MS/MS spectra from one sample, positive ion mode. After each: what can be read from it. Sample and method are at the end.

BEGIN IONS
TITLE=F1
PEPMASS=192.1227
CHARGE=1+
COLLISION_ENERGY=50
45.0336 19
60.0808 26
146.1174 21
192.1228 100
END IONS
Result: The ion is C8H18NO4+. Retention 7.0 min.
Annotated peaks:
192.1228 C8H18NO4+ precursor
146.1174 C7H16NO2+ loss of CH2O2
60.0808 C3H10N+
45.0336 C2H5O+

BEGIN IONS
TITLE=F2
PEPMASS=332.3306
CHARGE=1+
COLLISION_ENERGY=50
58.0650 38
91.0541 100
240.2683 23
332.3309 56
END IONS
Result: [M]+ of C23H42N: Benzyl-dimethyl-tetradecylammonium, CCCCCCCCCCCCCC[N+](C)(C)Cc1ccccc1, or an isomer much like it. Retention 7.0 min.
Annotated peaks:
332.3309 C23H42N+ precursor
240.2683 C16H34N+ loss of C7H8
91.0541 C7H7+
58.0650 C3H8N+
Chance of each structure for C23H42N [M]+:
Benzyl-dimethyl-tetradecylammonium, CCCCCCCCCCCCCC[N+](C)(C)Cc1ccccc1 (0.97)
other (0.03)

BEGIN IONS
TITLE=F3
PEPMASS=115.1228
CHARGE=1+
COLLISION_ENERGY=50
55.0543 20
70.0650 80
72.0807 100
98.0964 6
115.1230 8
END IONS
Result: C6H15N2+; most likely C6H14N2 as [M+H]+. No structure assigned. Class: Organonitrogen compounds. Retention 7.0 min.
Annotated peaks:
115.1230 C6H15N2+ precursor
98.0964 C6H12N+ loss of NH3
72.0807 C4H10N+ loss of C2H5N
70.0650 C4H8N+ loss of C2H7N
55.0543 C4H7+ loss of C2H8N2

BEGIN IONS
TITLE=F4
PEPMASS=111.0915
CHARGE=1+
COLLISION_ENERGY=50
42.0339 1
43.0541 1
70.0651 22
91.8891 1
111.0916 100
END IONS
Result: The ion is C6H11N2+. Retention 6.9 min.
Annotated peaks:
111.0916 C6H11N2+ precursor
70.0651 C4H8N+ loss of C2H3N
43.0541 C3H7+ loss of C3H4N2
42.0339 C2H4N+ loss of C4H7N

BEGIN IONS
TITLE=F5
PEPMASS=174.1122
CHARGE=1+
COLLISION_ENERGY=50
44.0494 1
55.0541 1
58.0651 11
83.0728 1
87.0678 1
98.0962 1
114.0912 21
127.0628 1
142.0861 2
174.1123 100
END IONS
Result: The ion is C8H16NO3+. Retention 7.0 min.
Annotated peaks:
174.1123 C8H16NO3+ precursor
142.0861 C7H12NO2+ loss of CH4O
114.0912 C6H12NO+ loss of C2H4O2
98.0962 C6H12N+ loss of C2H4O3
58.0651 C3H8N+
44.0494 C2H6N+

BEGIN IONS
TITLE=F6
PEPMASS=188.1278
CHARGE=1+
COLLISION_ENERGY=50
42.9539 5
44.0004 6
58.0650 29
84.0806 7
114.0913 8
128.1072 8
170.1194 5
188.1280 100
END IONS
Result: The ion is C9H18NO3+. Retention 7.0 min.
Annotated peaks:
188.1280 C9H18NO3+ precursor
128.1072 C7H14NO+ loss of C2H4O2
114.0913 C6H12NO+ loss of C3H6O2
84.0806 C5H10N+
58.0650 C3H8N+
Chance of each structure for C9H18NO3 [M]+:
CC(=O)OC1CC[N+](C)(C)CCO1 (in silico) (0.11)
COC(=O)C1(O)CC[N+](C)(C)CC1 (in silico) (0.04)
other (0.85)

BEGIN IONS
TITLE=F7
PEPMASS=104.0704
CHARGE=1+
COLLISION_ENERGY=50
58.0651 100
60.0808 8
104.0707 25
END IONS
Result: C4H10NO2+; most likely C4H9NO2 as [M+H]+. No structure assigned. Retention 6.9 min.
Annotated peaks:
104.0707 C4H10NO2+ precursor
60.0808 C3H10N+ loss of CO2
58.0651 C3H8N+ loss of CH2O2
Chance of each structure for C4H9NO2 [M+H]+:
2-aminobutyric acid, CCC(N)C(=O)O (0.28)
Dimethylglycine, CN(C)CC(=O)O (0.04)
N-Ethylglycine, CCNCC(=O)O (0.03)
other (0.65)

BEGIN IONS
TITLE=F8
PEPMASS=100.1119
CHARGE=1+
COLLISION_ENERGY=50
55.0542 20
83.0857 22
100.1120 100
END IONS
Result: The ion is C6H14N+. Retention 7.0 min.
Annotated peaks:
100.1120 C6H14N+ precursor
83.0857 C6H11+ loss of NH3
55.0542 C4H7+ loss of C2H7N

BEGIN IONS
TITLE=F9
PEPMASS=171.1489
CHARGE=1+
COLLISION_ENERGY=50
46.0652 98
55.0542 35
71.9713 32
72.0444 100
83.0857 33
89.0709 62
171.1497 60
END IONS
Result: 3-Cyclohexyl-1,1-dimethylurea, CN(C)C(=O)NC1CCCCC1; C9H18N2O, [M+H]+. No standard was run. Retention 7.0 min.
Annotated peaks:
171.1497 C9H19N2O+ precursor
89.0709 C3H9N2O+ loss of C6H10
83.0857 C6H11+ loss of C3H8N2O
72.0444 C3H6NO+ loss of C6H13N
55.0542 C4H7+
46.0652 C2H8N+
Chance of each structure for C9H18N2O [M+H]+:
3-Cyclohexyl-1,1-dimethylurea, CN(C)C(=O)NC1CCCCC1 (0.92)
other (0.08)

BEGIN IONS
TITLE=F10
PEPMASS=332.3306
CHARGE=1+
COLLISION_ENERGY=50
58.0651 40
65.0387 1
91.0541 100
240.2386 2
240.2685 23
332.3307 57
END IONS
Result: The ion is C23H42N+. Class: Benzene and substituted derivatives. Retention 7.0 min.
Annotated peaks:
332.3307 C23H42N+ precursor
240.2685 C16H34N+ loss of C7H8
91.0541 C7H7+
58.0651 C3H8N+

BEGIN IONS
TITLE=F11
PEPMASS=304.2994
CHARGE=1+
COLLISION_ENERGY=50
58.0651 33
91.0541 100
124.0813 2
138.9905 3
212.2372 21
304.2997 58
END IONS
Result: The ion is C21H38N+. Class: Benzene and substituted derivatives. Retention 7.0 min.
Annotated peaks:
304.2997 C21H38N+ precursor
212.2372 C14H30N+ loss of C7H8
91.0541 C7H7+
58.0651 C3H8N+

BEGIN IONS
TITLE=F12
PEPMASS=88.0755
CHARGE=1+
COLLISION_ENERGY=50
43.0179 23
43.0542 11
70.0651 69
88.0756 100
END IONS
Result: The ion is C4H10NO+. Possibly formed in the source. Retention 7.0 min.
Annotated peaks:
88.0756 C4H10NO+ precursor
70.0651 C4H8N+ loss of H2O
43.0542 C3H7+ loss of CH3NO
43.0179 C2H3O+ loss of C2H7N

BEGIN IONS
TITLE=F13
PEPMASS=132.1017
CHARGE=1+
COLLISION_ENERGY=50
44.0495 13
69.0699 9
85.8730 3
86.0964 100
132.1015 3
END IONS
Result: The ion is C6H14NO2+. Possibly formed in the source. Retention 7.0 min.
Annotated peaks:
132.1015 C6H14NO2+ precursor
86.0964 C5H12N+ loss of CH2O2
69.0699 C5H9+ loss of CH5NO2
44.0495 C2H6N+ loss of C4H8O2

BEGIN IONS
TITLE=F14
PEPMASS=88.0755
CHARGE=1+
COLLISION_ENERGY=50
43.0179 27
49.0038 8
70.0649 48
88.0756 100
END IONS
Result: The ion is C4H10NO+. Possibly formed in the source. Retention 7.0 min.
Annotated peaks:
88.0756 C4H10NO+ precursor
70.0649 C4H8N+ loss of H2O
43.0179 C2H3O+ loss of C2H7N

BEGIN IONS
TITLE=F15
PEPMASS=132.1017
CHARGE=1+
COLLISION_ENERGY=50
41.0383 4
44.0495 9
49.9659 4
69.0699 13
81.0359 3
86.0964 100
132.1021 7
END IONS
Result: The ion is C6H14NO2+. Possibly formed in the source. Retention 6.9 min.
Annotated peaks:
132.1021 C6H14NO2+ precursor
86.0964 C5H12N+ loss of CH2O2
69.0699 C5H9+ loss of CH5NO2
44.0495 C2H6N+ loss of C4H8O2

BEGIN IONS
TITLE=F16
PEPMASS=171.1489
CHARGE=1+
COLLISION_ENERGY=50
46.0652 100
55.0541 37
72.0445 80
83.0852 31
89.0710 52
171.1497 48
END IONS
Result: 3-Cyclohexyl-1,1-dimethylurea, CN(C)C(=O)NC1CCCCC1; C9H18N2O, [M+H]+. No standard was run. Class: Organic carbonic acids and derivatives. Retention 7.0 min.
Annotated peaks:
171.1497 C9H19N2O+ precursor
89.0710 C3H9N2O+ loss of C6H10
83.0852 C6H11+ loss of C3H8N2O
72.0445 C3H6NO+ loss of C6H13N
55.0541 C4H7+
46.0652 C2H8N+
Chance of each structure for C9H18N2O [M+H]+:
3-Cyclohexyl-1,1-dimethylurea, CN(C)C(=O)NC1CCCCC1 (0.92)
other (0.08)

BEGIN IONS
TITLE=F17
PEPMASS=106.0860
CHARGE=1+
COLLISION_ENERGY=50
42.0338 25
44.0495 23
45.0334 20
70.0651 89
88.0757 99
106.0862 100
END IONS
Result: Level 2: Diethanolamine | C4H11NO2 | [M+H]+ | OCCNCCO. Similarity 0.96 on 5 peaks. Retention 7.1 min.
Annotated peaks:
106.0862 C4H12NO2+ precursor
88.0757 C4H10NO+ loss of H2O
70.0651 C4H8N+ loss of 2 H2O
45.0334 C2H5O+ loss of C2H7NO
44.0495 C2H6N+ loss of C2H6O2
42.0338 C2H4N+ loss of C2H8O2

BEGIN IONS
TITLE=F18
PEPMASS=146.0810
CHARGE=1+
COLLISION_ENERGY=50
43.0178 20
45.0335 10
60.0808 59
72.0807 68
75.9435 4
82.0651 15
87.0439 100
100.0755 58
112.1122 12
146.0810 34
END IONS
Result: C6H12NO3+; most likely C6H11NO3 as [M+H]+. No structure assigned. Retention 7.0 min.
Annotated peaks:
146.0810 C6H12NO3+ precursor
100.0755 C5H10NO+ loss of CH2O2
87.0439 C4H7O2+ loss of C2H5NO
82.0651 C5H8N+ loss of CH2O2 + H2O
72.0807 C4H10N+ loss of C2H2O3
60.0808 C3H10N+ loss of C3H2O3
45.0335 C2H5O+
43.0178 C2H3O+
Chance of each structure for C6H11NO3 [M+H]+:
CN1CC(O)CC1C(=O)O (0.07)
O=C(O)C1CCC(O)CN1 (0.04)
other (0.89)

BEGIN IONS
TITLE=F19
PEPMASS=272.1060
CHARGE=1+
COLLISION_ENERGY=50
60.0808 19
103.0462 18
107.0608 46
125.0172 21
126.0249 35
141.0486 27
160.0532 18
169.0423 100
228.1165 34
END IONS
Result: The ion is C11H18N3O3S+. Retention 7.0 min.
Annotated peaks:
228.1165 C10H18N3OS+ loss of CO2
169.0423 C7H9N2OS+
160.0532 C5H10N3OS+
141.0486 C6H9N2S+
126.0249 C5H6N2S+•
125.0172 C5H5N2S+
107.0608 C6H7N2+
60.0808 C3H10N+

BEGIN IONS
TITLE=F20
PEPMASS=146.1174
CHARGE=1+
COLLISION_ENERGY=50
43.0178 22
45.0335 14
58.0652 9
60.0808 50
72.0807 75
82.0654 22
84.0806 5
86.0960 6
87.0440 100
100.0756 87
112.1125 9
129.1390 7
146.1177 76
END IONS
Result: The ion is C7H16NO2+. Retention 7.0 min.
Annotated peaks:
146.1177 C7H16NO2+ precursor
100.0756 C5H10NO+ loss of C2H6O
87.0440 C4H7O2+ loss of C3H9N
86.0960 C5H12N+ loss of C2H4O2
84.0806 C5H10N+ loss of C2H6O2
82.0654 C5H8N+ loss of C2H8O2
72.0807 C4H10N+ loss of C3H6O2
60.0808 C3H10N+ loss of C4H6O2
58.0652 C3H8N+ loss of C4H8O2
45.0335 C2H5O+
43.0178 C2H3O+
Chance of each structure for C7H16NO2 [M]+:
1-carboxypropan-2-yl(trimethyl)azanium, CC(CC(=O)O)[N+](C)(C)C (0.13)
2-carboxypropyl(trimethyl)azanium, CC(C[N+](C)(C)C)C(=O)O (0.05)
Deoxycarnitine, C[N+](C)(C)CCCC(=O)O (0.05)
(2-hydroxy-3-oxobutyl)-trimethylazanium, CC(=O)C(O)C[N+](C)(C)C (0.04)
1-acetyloxyethyl(trimethyl)azanium, CC(=O)OC(C)[N+](C)(C)C (0.04)
other (0.69)

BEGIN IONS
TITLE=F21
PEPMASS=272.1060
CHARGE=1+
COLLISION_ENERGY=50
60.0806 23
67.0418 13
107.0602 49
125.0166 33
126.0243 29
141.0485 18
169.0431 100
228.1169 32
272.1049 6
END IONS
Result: The ion is C11H18N3O3S+. Retention 6.9 min.
Annotated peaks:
272.1049 C11H18N3O3S+ precursor
228.1169 C10H18N3OS+ loss of CO2
169.0431 C7H9N2OS+
141.0485 C6H9N2S+
126.0243 C5H6N2S+•
125.0166 C5H5N2S+
107.0602 C6H7N2+
60.0806 C3H10N+

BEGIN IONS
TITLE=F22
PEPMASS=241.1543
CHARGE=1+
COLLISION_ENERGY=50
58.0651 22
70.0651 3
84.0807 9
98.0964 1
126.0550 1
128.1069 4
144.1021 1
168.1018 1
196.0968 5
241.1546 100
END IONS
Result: The ion is C12H21N2O3+. Retention 7.1 min.
Annotated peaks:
241.1546 C12H21N2O3+ precursor
196.0968 C10H14NO3+ loss of C2H7N
144.1021 C7H14NO2+ loss of C5H7NO
128.1069 C7H14NO+
98.0964 C6H12N+
84.0807 C5H10N+
70.0651 C4H8N+
58.0651 C3H8N+
Chance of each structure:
N,N-dimethyl-prolyl-proline, C[N+]1(C)CCCC1C(=O)N1CCCC1C(=O)O as [M]+ (0.30)
CN(C)CCC=CC(=O)N1CCCC1C(=O)O as [M+H]+ (in silico) (0.03)
other (0.67)

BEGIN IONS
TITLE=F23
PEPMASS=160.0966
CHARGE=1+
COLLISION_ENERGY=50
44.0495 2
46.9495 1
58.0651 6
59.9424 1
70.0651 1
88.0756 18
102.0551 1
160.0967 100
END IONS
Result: The ion is C7H14NO3+. Retention 7.0 min.
Annotated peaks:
160.0967 C7H14NO3+ precursor
102.0551 C4H8NO2+ loss of C3H6O
88.0756 C4H10NO+ loss of C3H4O2
70.0651 C4H8N+ loss of C3H6O3
58.0651 C3H8N+
44.0495 C2H6N+

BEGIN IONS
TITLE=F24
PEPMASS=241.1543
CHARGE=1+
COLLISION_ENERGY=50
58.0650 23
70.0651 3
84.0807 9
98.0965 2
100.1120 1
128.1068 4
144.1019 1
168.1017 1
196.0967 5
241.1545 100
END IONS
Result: The ion is C12H21N2O3+. Retention 7.0 min.
Annotated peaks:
241.1545 C12H21N2O3+ precursor
196.0967 C10H14NO3+ loss of C2H7N
168.1017 C9H14NO2+ loss of C3H7NO
144.1019 C7H14NO2+ loss of C5H7NO
128.1068 C7H14NO+
98.0965 C6H12N+
84.0807 C5H10N+
70.0651 C4H8N+
58.0650 C3H8N+
Chance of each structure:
N,N-dimethyl-prolyl-proline, C[N+]1(C)CCCC1C(=O)N1CCCC1C(=O)O as [M]+ (0.30)
CN(C)CCC=CC(=O)N1CCCC1C(=O)O as [M+H]+ (in silico) (0.03)
other (0.67)

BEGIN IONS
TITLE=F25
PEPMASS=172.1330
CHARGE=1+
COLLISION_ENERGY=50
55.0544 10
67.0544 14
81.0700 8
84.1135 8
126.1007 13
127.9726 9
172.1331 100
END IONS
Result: The ion is C9H18NO2+. Retention 7.0 min.
Annotated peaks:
172.1331 C9H18NO2+ precursor
81.0700 C6H9+ loss of C3H9NO2
67.0544 C5H7+
55.0544 C4H7+

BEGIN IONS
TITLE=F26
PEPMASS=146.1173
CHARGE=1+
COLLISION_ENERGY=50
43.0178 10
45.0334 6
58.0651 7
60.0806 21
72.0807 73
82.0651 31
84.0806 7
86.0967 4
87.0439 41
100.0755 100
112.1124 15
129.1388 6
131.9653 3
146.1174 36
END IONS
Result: The ion is C7H16NO2+. Retention 7.0 min.
Annotated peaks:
146.1174 C7H16NO2+ precursor
100.0755 C5H10NO+ loss of C2H6O
87.0439 C4H7O2+ loss of C3H9N
86.0967 C5H12N+ loss of C2H4O2
84.0806 C5H10N+ loss of C2H6O2
82.0651 C5H8N+ loss of C2H8O2
72.0807 C4H10N+ loss of C3H6O2
60.0806 C3H10N+ loss of C4H6O2
58.0651 C3H8N+ loss of C4H8O2
45.0334 C2H5O+
43.0178 C2H3O+

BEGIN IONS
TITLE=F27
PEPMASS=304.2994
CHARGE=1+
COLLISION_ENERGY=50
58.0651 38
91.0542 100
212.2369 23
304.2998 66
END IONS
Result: [M]+ of C21H38N: Benzododecinium, CCCCCCCCCCCC[N+](C)(C)Cc1ccccc1, or an isomer much like it. Class: Benzene and substituted derivatives. Retention 6.9 min.
Annotated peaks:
304.2998 C21H38N+ precursor
212.2369 C14H30N+ loss of C7H8
91.0542 C7H7+
58.0651 C3H8N+
Chance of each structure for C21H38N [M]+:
Benzododecinium, CCCCCCCCCCCC[N+](C)(C)Cc1ccccc1 (0.97)
other (0.03)

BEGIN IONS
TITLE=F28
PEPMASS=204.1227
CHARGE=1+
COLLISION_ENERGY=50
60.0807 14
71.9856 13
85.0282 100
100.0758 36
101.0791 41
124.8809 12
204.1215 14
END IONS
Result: The ion is C9H18NO4+. Retention 7.1 min.
Annotated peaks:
204.1215 C9H18NO4+ precursor
100.0758 C5H10NO+
85.0282 C4H5O2+
60.0807 C3H10N+

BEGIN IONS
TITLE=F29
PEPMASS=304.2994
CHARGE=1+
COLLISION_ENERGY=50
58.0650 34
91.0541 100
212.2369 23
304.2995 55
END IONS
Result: [M]+ of C21H38N: Benzododecinium, CCCCCCCCCCCC[N+](C)(C)Cc1ccccc1, or an isomer much like it. Retention 7.1 min.
Annotated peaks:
304.2995 C21H38N+ precursor
212.2369 C14H30N+ loss of C7H8
91.0541 C7H7+
58.0650 C3H8N+
Chance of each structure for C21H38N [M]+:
Benzododecinium, CCCCCCCCCCCC[N+](C)(C)Cc1ccccc1 (0.97)
other (0.03)

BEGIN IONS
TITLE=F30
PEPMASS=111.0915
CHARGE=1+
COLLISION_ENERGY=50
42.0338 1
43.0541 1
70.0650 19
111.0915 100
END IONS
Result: The ion is C6H11N2+. Retention 7.0 min.
Annotated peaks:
111.0915 C6H11N2+ precursor
70.0650 C4H8N+ loss of C2H3N
42.0338 C2H4N+ loss of C4H7N

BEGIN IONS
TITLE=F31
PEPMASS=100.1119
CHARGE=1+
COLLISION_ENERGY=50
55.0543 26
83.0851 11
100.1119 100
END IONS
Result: The ion is C6H14N+. Retention 7.0 min.
Annotated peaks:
100.1119 C6H14N+ precursor
83.0851 C6H11+ loss of NH3
55.0543 C4H7+ loss of C2H7N

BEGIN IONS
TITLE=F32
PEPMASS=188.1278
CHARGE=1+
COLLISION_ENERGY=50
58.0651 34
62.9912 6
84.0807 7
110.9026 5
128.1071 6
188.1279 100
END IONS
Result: C9H18NO3+; most likely C9H17NO3 as [M+H]+. No structure assigned. Retention 7.0 min.
Annotated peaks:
188.1279 C9H18NO3+ precursor
128.1071 C7H14NO+ loss of C2H4O2
84.0807 C5H10N+
58.0651 C3H8N+

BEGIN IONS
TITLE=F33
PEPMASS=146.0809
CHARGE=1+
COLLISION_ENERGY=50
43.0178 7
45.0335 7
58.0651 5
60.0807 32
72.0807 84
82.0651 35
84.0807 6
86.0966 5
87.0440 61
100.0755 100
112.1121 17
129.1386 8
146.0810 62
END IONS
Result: C6H12NO3+; most likely C6H11NO3 as [M+H]+. No structure assigned. Retention 7.0 min.
Annotated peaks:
146.0810 C6H12NO3+ precursor
100.0755 C5H10NO+ loss of CH2O2
87.0440 C4H7O2+ loss of C2H5NO
84.0807 C5H10N+ loss of CH2O3
82.0651 C5H8N+ loss of CH2O2 + H2O
72.0807 C4H10N+ loss of C2H2O3
60.0807 C3H10N+ loss of C3H2O3
58.0651 C3H8N+ loss of C3H4O3
45.0335 C2H5O+
43.0178 C2H3O+
Chance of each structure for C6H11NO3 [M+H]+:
CN1CC(O)CC1C(=O)O (0.17)
O=C(O)C1CCC(O)CN1 (0.11)
other (0.72)

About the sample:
Species: Homo sapiens (uninfected)
Instrument: Thermo Orbitrap Exploris 240
Dose: 41 µM
Material: red blood cells
Health: uninfected
Time: 8 h
Run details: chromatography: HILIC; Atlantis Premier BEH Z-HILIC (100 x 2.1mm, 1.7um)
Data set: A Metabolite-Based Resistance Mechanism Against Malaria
